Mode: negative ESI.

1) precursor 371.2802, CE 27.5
strong (>30%): 297.2436 [C18H33O3- loss of C3H6O2] 183.1391 [C11H19O2- loss of C10H20O3]
medium (5-30%): 298.2465 279.2329 [C18H31O2- loss of C3H8O3]
weak (<5%): 184.1424 91.0404 59.0138
Assignment: The ion is C21H39O5-. Likely class: Fatty Acyls. Confidence 1.00.

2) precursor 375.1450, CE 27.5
strong (>30%): 375.1455 [C20H23O7- (precursor)] 343.1186 [C19H19O6- loss of CH4O] 285.0771 [C16H13O5- loss of C4H10O2] 190.0272 [C10H6O4-•] 189.0194
medium (5-30%): 360.1219 357.1342 [C20H21O6- loss of H2O] 344.1213 299.0927 [C17H15O5- loss of C3H8O2] 271.0613 [C15H11O5- loss of C5H12O2] 270.0532 259.0612 [C14H11O5- loss of C6H12O2] 244.0382 243.0664 [C14H11O4- loss of C6H12O3] 236.0324 [C11H8O6-•] 222.0169 [C10H6O6-•] 217.0502 [C12H9O4- loss of C8H14O3] 217.0166 217.0025 205.0504 [C11H9O4- loss of C9H14O3] 204.0429 [C11H8O4-•] 203.0353 [C11H7O4- loss of C9H16O3] 202.0272 [C11H6O4-•] 191.0314 177.0199 [C9H5O4- loss of C11H18O3] 176.0114 162.0324 [C9H6O3-•] 145.0297 [C9H5O2-] 121.0662 [C8H9O-] 118.0425 [C8H6O-•] 59.0138 [C2H3O2-]
weak (<5%): 273.0774 [C15H13O5- loss of C5H10O2] 233.0459 [C12H9O5- loss of C8H14O2] 201.0192 174.9922 161.0245
Assignment: Likely formula C20H24O7 ([M-H]-, ion C20H23O7-). Confidence 0.98.

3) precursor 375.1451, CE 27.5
strong (>30%): 375.1448 [C20H23O7- (precursor)] 190.0273 [C10H6O4-•] 189.0193 176.0115
medium (5-30%): 360.1218 357.1334 [C20H21O6- loss of H2O] 342.1119 271.0977 [C16H15O4- loss of C4H8O3] 257.0818 [C15H13O4- loss of C5H10O3] 256.0738 [C15H12O4-•] 243.0662 [C14H11O4- loss of C6H12O3] 236.0320 [C11H8O6-•] 222.0170 217.0162 217.0027 206.0222 [C10H6O5-•] 205.0508 [C11H9O4- loss of C9H14O3] 205.0142 204.0426 [C11H8O4-•] 191.0347 [C10H7O4- loss of C10H16O3] 177.0183 162.0322 [C9H6O3-•] 148.0168 145.0296 [C9H5O2-] 118.0427 [C8H6O-•] 104.0269 [C7H4O-•] 59.0138 [C2H3O2-]
weak (<5%): 275.0928 [C15H15O5- loss of C5H8O2] 271.0618 [C15H11O5- loss of C5H12O2] 233.0451 [C12H9O5- loss of C8H14O2] 203.0354 [C11H7O4- loss of C9H16O3] 178.0272 174.9926 161.0244 [C9H5O3-] 134.0372 133.0297 [C8H5O2-]
Assignment: Likely formula C20H24O7 ([M-H]-, ion C20H23O7-). Confidence 0.93.

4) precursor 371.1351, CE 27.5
strong (>30%): 371.1348 [C17H23O9- (precursor)] 197.0457 [C9H9O5- loss of C8H14O4] 89.0246 [C3H5O3-] 71.0139 [C3H3O2-] 59.0139 [C2H3O2-]
medium (5-30%): 311.0777 [C14H15O8- loss of C3H8O] 267.0874 [C13H15O6- loss of C4H8O3] 182.0223 153.0560 [C8H9O3-] 130.0875 121.0297 [C7H5O2-] 119.0352 [C4H7O4-] 113.0246 [C5H5O3-] 101.0245 [C4H5O3-] 85.0296 [C4H5O2-] 83.0139 [C4H3O2-]
weak (<5%): 354.2034 296.0540 252.0649 209.1185 [C12H17O3- loss of C5H6O6] 208.1105 198.0497 181.0148 180.1036 179.0566 166.9991 143.0356 138.0324 137.0251 135.0455 131.0354 123.0091 95.0140 91.0555 73.0297 55.0188
Assignment: Likely formula C17H24O9 ([M-H]-, ion C17H23O9-). Confidence 0.94.

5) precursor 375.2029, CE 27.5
strong (>30%): 243.1966 [C14H27O3- loss of C4H4O5] 59.0138 [C2H3O2-]
medium (5-30%): 244.2002 217.0027 176.0115 112.9882 [C4HO4-] 103.0039 [C3H3O4-] 87.0089 [C3H3O3-]
weak (<5%): 360.1217 243.0674 233.0479 222.0166 219.0288 218.0243 206.0220 205.0139 191.0349 190.0276 189.0204 177.0185 174.9928 149.0094 148.0165 130.9993 84.9936
Assignment: Likely formula C18H32O8 ([M-H]-, ion C18H31O8-). Confidence 0.98.

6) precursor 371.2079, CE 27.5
strong (>30%): 371.2075 [C19H31O7- (precursor)] 161.0458 [C6H9O5-] 113.0246 [C5H5O3-] 101.0245 [C4H5O3-] 85.0296 [C4H5O2-] 73.0295 [C3H5O2-] 71.0139 [C3H3O2-] 59.0139 [C2H3O2-]
medium (5-30%): 209.1547 [C13H21O2- loss of C6H10O5] 159.0300 [C6H7O5-] 119.0352 [C4H7O4-] 99.0089 [C4H3O3-] 95.0141 [C5H3O2-] 89.0246 [C3H5O3-] 83.0140 [C4H3O2-] 57.0345 [C3H5O-] 55.0188 [C3H3O-]
weak (<5%): 179.0561 168.0303 167.0351 162.0491 143.0353 [C6H7O4-] 137.0974 131.0351 129.0198 125.0245 102.0280 97.0297 87.0088 86.0012 84.0219 75.0089 72.9932 72.0173 69.0346 58.0060
Assignment: Likely formula C19H32O7 ([M-H]-, ion C19H31O7-). Confidence 0.99.

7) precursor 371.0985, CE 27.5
strong (>30%): 311.0776 [C14H15O8- loss of C2H4O2] 208.1106 [C12H16O3-•] 197.0456 [C9H9O5- loss of C7H10O5] 153.0558 [C8H9O3-] 121.0297 [C7H5O2-] 59.0139 [C2H3O2-]
medium (5-30%): 296.0537 267.0879 [C13H15O6- loss of C3H4O4] 252.0641 209.1185 [C12H17O3- loss of C4H2O7] 198.0486 182.0223 [C8H6O5-•] 181.0142 [C8H5O5- loss of C8H14O5] 166.9987 138.0324 137.0247 [C7H5O3-] 135.0453 [C8H7O2-] 123.0091 89.0247 [C3H5O3-] 83.0140 [C4H3O2-] 71.0139 [C3H3O2-]
weak (<5%): 329.0882 312.0804 237.0399 210.1216 207.1010 171.1029 [C9H15O3- loss of C7H4O7] 136.0533 122.0371 119.0354 113.0243 106.0063 101.0246 89.0033 87.0452 69.0345
Assignment: The ion is C16H19O10-. Confidence 0.99.

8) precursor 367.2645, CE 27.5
strong (>30%): 367.2643 [C25H35O2- (precursor)] 205.1599 [C14H21O- loss of C11H14O] 149.0973 [C10H13O-]
medium (5-30%): 133.0659 [C9H9O-]
weak (<5%): 328.1683 296.1770 295.1706 206.1631 150.1005
Assignment: Likely formula C25H36O2 ([M-H]-, ion C25H35O2-). Likely class: Benzene and substituted derivatives. Confidence 1.00.
Chance of each structure for C25H36O2 [M-H]-: CC(C)(C)CC(C)(C)c1ccc(O)c(Cc2cc(C(C)(C)C)ccc2O)c1 (in silico) 18%; CC(C)(C)c1cc(Cc2cccc(C(C)(C)C)c2O)c(O)c(C(C)(C)C)c1 4%; CC(C)(C)c1ccc(O)c(Cc2cc(C(C)(C)C)cc(C(C)(C)C)c2O)c1 (in silico) 3%; something else 75%

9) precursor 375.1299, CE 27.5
strong (>30%): 243.1238 [C12H19O5- loss of C4H4O5]
medium (5-30%): 244.1271 225.1134 [C12H17O4- loss of C4H6O6] 199.1336 [C11H19O3- loss of C5H4O7] 183.1027 [C10H15O3- loss of C6H8O7] 181.1235 [C11H17O2- loss of C5H6O8] 139.1130 [C9H15O-] 87.0088 [C3H3O3-] 59.0138 [C2H3O2-]
weak (<5%): 375.1291 [C16H23O10- (precursor)] 333.1917 297.1126 184.1063 140.1161 101.0242 73.0294 57.0345
Assignment: The ion is C16H23O10-. Confidence 0.97.

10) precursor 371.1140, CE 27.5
strong (>30%): 371.1140 [C20H19O7- (precursor)] 356.0903 [C19H16O7-•] 355.0826 [C19H15O7- loss of CH4]
medium (5-30%): 357.0937 341.0661 [C18H13O7- loss of C2H6] 340.0594 327.0855 326.0802 [C18H14O6-•] 312.0623 311.0559 [C17H11O6- loss of C3H8O] 283.0613 [C16H11O5- loss of C4H8O2] 267.0663 [C16H11O4- loss of C4H8O3] 59.0139 [C2H3O2-]
weak (<5%): 341.1013 340.0206 337.0721 327.2537 327.1229 325.0734 313.0724 [C17H13O6- loss of C3H6O] 311.0888 297.0772 [C17H13O5- loss of C3H6O2] 295.0614 285.0760 282.0901 282.0538 239.0701 232.2158 189.0566 187.1342 136.0166 124.0168 116.9539 109.0295 87.0451 57.0342
Assignment: The ion is C20H19O7-. Confidence 1.00.

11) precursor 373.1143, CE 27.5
strong (>30%): 193.0508 [C10H9O4- loss of C6H12O6] 178.0273 [C9H6O4-•] 61.9883
medium (5-30%): 194.0539 150.0324 136.0169 119.0351 [C4H7O4-] 108.0218 [C6H4O2-•] 101.0245 [C4H5O3-] 89.0246 [C3H5O3-] 71.0139 [C3H3O2-] 59.0138 [C2H3O2-]
weak (<5%): 373.1121 [C16H21O10- (precursor)] 179.0311 177.0193 165.0557 149.0245 137.0607 124.0166 123.0456 [C7H7O2-] 123.0089 122.0375 121.0295 113.0247 [C5H5O3-] 95.0139 85.0296 83.0141
Assignment: The ion is C16H21O10-. Likely class: Organooxygen compounds. Confidence 1.00.

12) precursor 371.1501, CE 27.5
strong (>30%): 371.1501 [C21H23O6- (precursor)] 356.1268 [C20H20O6-•] 341.1031 [C19H17O6- loss of C2H6]
medium (5-30%): 357.1303 342.1065 340.1313 339.1242 [C20H19O5- loss of CH4O] 326.1161 326.0797 325.1082 [C19H17O5- loss of C2H6O] 324.1009 313.1086 [C18H17O5- loss of C3H6O] 311.0924 [C18H15O5- loss of C3H8O] 310.0849 298.0850 [C17H14O5-•] 285.1134 [C17H17O4- loss of C4H6O2] 282.0895 281.0458 270.0901 [C16H14O4-•] 257.1183 [C16H17O3- loss of C5H6O3] 242.0950 [C15H14O3-•] 160.0168
weak (<5%): 323.0921 [C19H15O5- loss of C2H8O] 309.0778 297.0769 295.0976 283.0974 281.0812 269.0821 254.0943 253.0878 246.0895 243.0990 211.0403 197.0608 132.0221
Assignment: Likely formula C21H24O6 ([M-H]-, ion C21H23O6-). Confidence 0.99.

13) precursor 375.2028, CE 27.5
strong (>30%): 59.0139 [C2H3O2-]
medium (5-30%): 217.0028 89.0245 [C3H5O3-] 71.0138 [C3H3O2-]
weak (<5%): 375.1985 [C18H31O8- (precursor)] 174.9925 135.0459 119.0352 113.0246 101.0247 [C4H5O3-] 85.0296 83.0139 73.0294 [C3H5O2-] 60.0172
Assignment: The ion is C18H31O8-. Confidence 1.00.

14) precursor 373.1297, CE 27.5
strong (>30%): 373.1294 [C20H21O7- (precursor)] 193.0507 [C10H9O4- loss of C10H12O3] 179.0714 [C10H11O3- loss of C10H10O4] 178.0272 [C9H6O4-•] 177.0558 [C10H9O3- loss of C10H12O4] 150.0324 [C8H6O3-•] 146.0374 [C9H6O2-•] 123.0453 [C7H7O2-] 108.0218 [C6H4O2-•]
medium (5-30%): 343.1187 [C19H19O6- loss of CH2O] 325.1087 [C19H17O5- loss of CH4O2] 313.1084 [C18H17O5- loss of C2H4O2] 249.0767 [C13H13O5- loss of C7H8O2] 219.0663 [C12H11O4- loss of C8H10O3] 194.0577 [C10H10O4-•] 179.0346 [C9H7O4- loss of C11H14O3] 164.0480 [C9H8O3-•] 163.0402 [C9H7O3-] 162.0323 [C9H6O3-•] 161.0608 [C10H9O2-] 161.0246 [C9H5O3-] 147.0455 [C9H7O2-] 138.0324 [C7H6O3-•] 132.0217 123.0090 122.0377 109.0300 [C6H5O2-] 68.9982 [C3HO2-] 59.0139 [C2H3O2-]
weak (<5%): 298.0848 188.0477 165.0542 148.0162 136.0167 133.0293 121.0297
Assignment: The ion is C20H21O7-. Confidence 1.00.

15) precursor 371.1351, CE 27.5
strong (>30%): 179.1080 [C11H15O2- loss of C6H8O7] 165.0405 [C5H9O6-] 71.0139 [C3H3O2-] 59.0139 [C2H3O2-]
medium (5-30%): 371.1340 [C17H23O9- (precursor)] 327.2541 223.0979 [C12H15O4- loss of C5H8O5] 205.0509 [C11H9O4- loss of C6H14O5] 180.1111 168.0303 161.0460 [C6H9O5-] 147.0300 [C5H7O5-] 145.0295 [C9H5O2-] 135.1183 [C10H15-] 119.0354 [C4H7O4-] 113.0247 [C5H5O3-] 105.0194 [C3H5O4-] 101.0245 [C4H5O3-] 99.0090 [C4H3O3-] 89.0246 [C3H5O3-] 87.0088 [C3H3O3-] 85.0296 [C4H5O2-] 75.0088 [C2H3O3-] 73.0294 [C3H5O2-] 71.0503 [C4H7O-]
weak (<5%): 327.0863 209.1552 146.0375 135.0452 129.0197 [C5H5O4-] 109.0295 [C6H5O2-] 97.0663 87.0455 [C4H7O2-] 85.0659 [C5H9O-] 57.0345 [C3H5O-] 55.0189
Assignment: Likely formula C17H24O9 ([M-H]-, ion C17H23O9-). Confidence 0.94.

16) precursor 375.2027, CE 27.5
strong (>30%): 243.1966 [C14H27O3- loss of C4H4O5] 59.0138 [C2H3O2-]
medium (5-30%): 244.1999 217.0030 112.9882 [C4HO4-] 103.0039 [C3H3O4-] 87.0088 [C3H3O3-]
weak (<5%): 375.1978 233.0455 225.1861 197.1907 190.0282 189.0195 174.9924 149.0090 130.9985 84.9931 72.9930
Assignment: The ion is C18H31O8-. Confidence 1.00.

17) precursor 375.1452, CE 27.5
strong (>30%): 375.1448 [C20H23O7- (precursor)] 176.0117
medium (5-30%): 360.1214 [C19H20O7-•] 243.1975 217.0031 206.0222 [C10H6O5-•] 205.0144 191.0352 [C10H7O4- loss of C10H16O3] 190.0273 [C10H6O4-•] 177.0192 [C9H5O4- loss of C11H18O3] 174.9927 148.0166 104.0269 [C7H4O-•] 59.0139 [C2H3O2-]
weak (<5%): 360.1613 349.0788 343.1182 [C19H19O6- loss of CH4O] 331.1535 259.0612 243.0674 [C14H11O4- loss of C6H12O3] 233.0473 222.0175 221.0464 [C11H9O5- loss of C9H14O2] 219.0306 217.0518 204.0432 189.0197 178.0271 162.0327 161.0249 [C9H5O3-] 150.0325 149.0240 133.0293 120.0213 112.9883 103.0033
Assignment: Likely formula C20H24O7 ([M-H]-, ion C20H23O7-). Confidence 0.96.

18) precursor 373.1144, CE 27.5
strong (>30%): 241.1084 [C12H17O5- loss of C4H4O5] 123.0818 [C8H11O-] 73.0295 [C3H5O2-]
medium (5-30%): 242.1114 167.0715 [C9H11O3-] 149.0094 [C4H5O6-] 105.0709 [C8H9-] 89.0245 [C3H5O3-] 87.0089 [C3H3O3-] 71.0139 [C3H3O2-] 59.0139 [C2H3O2-]
weak (<5%): 373.1097 223.0977 [C12H15O4- loss of C4H6O6] 211.0971 197.1179 [C11H17O3- loss of C5H4O7] 179.1081 161.0456 151.0397 124.0851 119.0349 113.0246 112.9880 103.0039 101.0245 85.0297 74.0329 72.9932 [C2HO3-] 71.0503
Assignment: Tentative composition C16H21O10-. Confidence 0.83.

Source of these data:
Organism listed for the study: Clematis chinensis
MS platform: Q Exactive
Data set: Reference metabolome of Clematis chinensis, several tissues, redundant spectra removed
